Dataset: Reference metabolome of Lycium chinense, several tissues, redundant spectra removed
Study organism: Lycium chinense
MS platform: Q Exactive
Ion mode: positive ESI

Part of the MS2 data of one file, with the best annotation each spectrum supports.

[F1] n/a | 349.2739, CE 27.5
HIGH, over 50%: 179.1432 [C12H19O+ (loss of C10H18O2)] 349.2740 [precursor]
MID, 15 to 50%: 109.0653 [C7H9O+] 123.0808 [C8H11O+]
LOW, up to 15%: 55.0552 57.0708 [C4H9+] 67.0551 69.0707 71.0864 79.0549 81.0705 [C6H9+] 85.0656 91.0550 93.0705 95.0862 [C7H11+] 105.0704 107.0860 119.0861 121.1019 135.0807 193.1592 331.2630
What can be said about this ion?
Ion formula C22H37O3+; adduct and structure open. Likely class: Fatty Acyls.

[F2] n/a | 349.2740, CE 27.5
HIGH, over 50%: 123.0808 [C8H11O+] 349.2740 [precursor]
MID, 15 to 50%: 293.2113
LOW, up to 15%: 55.0552 [C4H7+] 67.0551 [C5H7+] 69.0707 [C5H9+] 79.0549 [C6H7+] 81.0707 [C6H9+] 83.0860 [C6H11+] 91.0548 [C7H7+] 93.0705 [C7H9+] 95.0862 [C7H11+] 105.0704 [C8H9+] 107.0861 [C8H11+] 109.0652 [C7H9O+] 109.1018 [C8H13+] 119.0859 [C9H11+] 121.1018 [C9H13+] 135.0807 [C9H11O+] 137.0962 [C9H13O+] 179.1433 [C12H19O+ (loss of C10H18O2)] 331.2640 [C22H35O2+ (loss of H2O)]
Best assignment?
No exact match. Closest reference: FA 20:2;O ([M+H-H2O]+ 307.2632), shifted by +42.0106 (+C2H2O). That gives C22H37O3+. The formula is firmer than the structure.

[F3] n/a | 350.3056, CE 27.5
HIGH, over 50%: 72.0816 [C4H10N+]
MID, 15 to 50%: 90.0920 [C4H12NO+] 350.3056 [precursor]
LOW, up to 15%: 55.0552 [C4H7+] 67.0551 [C5H7+] 69.0706 [C5H9+] 70.0660 [C4H8N+] 79.0550 [C6H7+] 81.0706 [C6H9+] 83.0863 91.0548 93.0704 [C7H9+] 95.0860 [C7H11+] 105.0709 107.0859 [C8H11+] 109.1015 119.0858 121.1012 133.1022 135.1171 171.1198 305.2474 [C20H33O2+ (loss of C2H7N)]
Identity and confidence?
Likely formula C22H39NO2 ([M+H]+, ion C22H40NO2+). Likely class: Fatty Acyls.
Candidates for C22H39NO2 [M+H]+, with the chance of each: CCC=CCC=CCC=CCCCCCCCC(=O)OCCN(C)C, p=35% | something else, p=65%

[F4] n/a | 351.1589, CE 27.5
HIGH, over 50%: 55.0552 [C4H7+] 83.0863 [C6H11+] 205.0895 [C9H17O3S+ (loss of C5H10N2O3)]
MID, 15 to 50%: 84.0451 [C4H6NO+] 101.0967 [C6H13O+] 222.1161 [C9H20NO3S+ (loss of C5H7NO3)]
LOW, up to 15%: 56.0503 58.9959 70.0660 [C4H8N+] 72.0817 [C4H10N+] 76.0225 84.0815 [C5H10N+] 86.0970 86.9905 [C3H3OS+] 105.0010 [C3H5O2S+] 130.0500 [C5H8NO3+] 142.0322 [C6H8NOS+] 159.0841 [C8H15OS+ (loss of C6H12N2O5)] 187.0791 188.0372 288.1270 351.1586 [precursor]
What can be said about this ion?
Likely formula C14H26N2O6S ([M+H]+, ion C14H27N2O6S+). Likely class: Carboxylic acids and derivatives.

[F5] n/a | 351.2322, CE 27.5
HIGH, over 50%: 351.2314 [precursor]
MID, 15 to 50%: 67.0552 [C5H7+] 79.0550 [C6H7+] 81.0706 [C6H9+] 91.0548 [C7H7+] 93.0704 [C7H9+] 95.0862 [C7H11+] 105.0704 [C8H9+] 107.0861 [C8H11+] 109.1018 [C8H13+] 119.0859 [C9H11+] 121.1013 [C9H13+] 131.0856 [C10H11+] 133.1015 [C10H13+] 137.0602 [C8H9O2+] 143.0859 [C11H11+] 145.1013 [C11H13+] 157.1011 [C12H13+ (loss of C12H18O2)] 159.1169 [C12H15+ (loss of C12H16O2)] 171.1172 [C13H15+ (loss of C11H16O2)] 173.1330 [C13H17+ (loss of C11H14O2)] 209.1325 [C16H17+ (loss of C8H14O2)]
Best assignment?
Ion formula C24H31O2+; adduct and structure open.
Candidates, with the chance of each: Bufalin, CC12CCC(O)CC1CCC1C2CCC2(C)C(c3ccc(=O)oc3)CCC12O as [M+H-2H2O]+, p=7% | CC1=CC2=CCC3C(C(O)CC4(C)C3C3CC3C43CCC(=O)O3)C2(C)CC1 as [M+H-H2O]+, p=4% | something else, p=89%
